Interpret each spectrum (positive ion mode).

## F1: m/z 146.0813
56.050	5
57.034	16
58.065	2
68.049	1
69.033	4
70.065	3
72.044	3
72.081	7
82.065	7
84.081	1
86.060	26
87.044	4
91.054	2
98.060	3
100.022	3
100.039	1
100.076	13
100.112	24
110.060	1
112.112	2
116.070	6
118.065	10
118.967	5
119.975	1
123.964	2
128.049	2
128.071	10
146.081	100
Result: Composition C6H12NO3+; not identified further. Observed at 1.2 min.
Fragment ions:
  146.081 = precursor
  128.071 = C6H10NO2+ loss of H2O
  116.070 = C5H10NO2+ loss of CH2O
  110.060 = C6H8NO+ loss of 2 H2O
  100.076 = C5H10NO+ loss of CH2O2
  100.039 = C4H6NO2+ loss of C2H6O
  98.060 = C5H8NO+ loss of CH4O2
  87.044 = C4H7O2+ loss of C2H5NO
  86.060 = C4H8NO+ loss of C2H4O2
  84.081 = C5H10N+ loss of CH2O3
  82.065 = C5H8N+ loss of CH2O2 + H2O
  72.081 = C4H10N+ loss of C2H2O3
  72.044 = C3H6NO+ loss of C3H6O2
  70.065 = C4H8N+ loss of C2H4O3
  69.033 = C4H5O+ loss of C2H7NO2
  68.049 = C4H6N+ loss of C2H6O3
  58.065 = C3H8N+ loss of C3H4O3
  57.034 = C3H5O+ loss of C3H7NO2
  56.050 = C3H6N+ loss of C3H6O3

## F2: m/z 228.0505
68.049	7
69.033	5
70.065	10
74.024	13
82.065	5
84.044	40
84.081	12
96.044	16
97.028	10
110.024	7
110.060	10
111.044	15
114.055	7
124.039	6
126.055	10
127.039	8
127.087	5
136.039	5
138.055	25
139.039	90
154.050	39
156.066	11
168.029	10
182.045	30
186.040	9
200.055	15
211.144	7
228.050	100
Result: Composition C9H10NO6+; not identified further. Likely class: Carboxylic acids and derivatives. Observed at 1.2 min.
Fragment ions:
  228.050 = precursor
  200.055 = C8H10NO5+ loss of CO
  186.040 = C7H8NO5+ loss of C2H2O
  182.045 = C8H8NO4+ loss of CH2O2
  168.029 = C7H6NO4+ loss of C2H4O2
  156.066 = C7H10NO3+ loss of C2O3
  154.050 = C7H8NO3+ loss of C2H2O3
  139.039 = C7H7O3+ loss of C2H3NO3
  138.055 = C7H8NO2+ loss of C2H2O4
  136.039 = C7H6NO2+ loss of C2H4O4
  127.039 = C6H7O3+ loss of C3H3NO3
  126.055 = C6H8NO2+ loss of C3H2O4
  124.039 = C6H6NO2+ loss of C3H4O4
  114.055 = C5H8NO2+ loss of C4H2O4
  111.044 = C6H7O2+ loss of C3H3NO4
  110.060 = C6H8NO+ loss of C3H2O5
  110.024 = C5H4NO2+ loss of C4H6O4
  97.028 = C5H5O2+ loss of C4H5NO4
  96.044 = C5H6NO+ loss of C4H4O5
  84.044 = C4H6NO+ loss of C5H4O5
  82.065 = C5H8N+ loss of C4H2O6
  74.024 = C2H4NO2+ loss of C7H6O4
  69.033 = C4H5O+ loss of C5H5NO5
  68.049 = C4H6N+ loss of C5H4O6

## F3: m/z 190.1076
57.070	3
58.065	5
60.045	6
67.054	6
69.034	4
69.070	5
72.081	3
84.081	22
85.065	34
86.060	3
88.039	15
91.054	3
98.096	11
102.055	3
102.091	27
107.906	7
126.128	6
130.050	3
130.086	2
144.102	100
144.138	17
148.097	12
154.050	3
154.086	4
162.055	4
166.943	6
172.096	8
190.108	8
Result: Composition C8H16NO4+; not identified further. Likely class: Carboxylic acids and derivatives. Observed at 1.2 min.
Fragment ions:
  190.108 = precursor
  172.096 = C8H14NO3+ loss of H2O
  154.086 = C8H12NO2+ loss of 2 H2O
  148.097 = C6H14NO3+ loss of C2H2O
  144.102 = C7H14NO2+ loss of CH2O2
  102.091 = C5H12NO+ loss of C3H4O3
  98.096 = C6H12N+ loss of C2H4O4
  88.039 = C3H6NO2+ loss of C5H10O2
  85.065 = C5H9O+ loss of C3H7NO3
  84.081 = C5H10N+ loss of C3H6O4
  69.070 = C5H9+ loss of C3H7NO4
  69.034 = C4H5O+ loss of C4H11NO3
  67.054 = C5H7+ loss of C3H9NO4
  60.045 = C2H6NO+ loss of C6H10O3
  58.065 = C3H8N+ loss of C5H8O4

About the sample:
Sample origin: Mus musculus
Instrument: Q Exactive
Strain: C57BL/6J
Material: feces
Method: Q Exactive
Data set: Hyperglycemic Gut Antibiotic Resilience
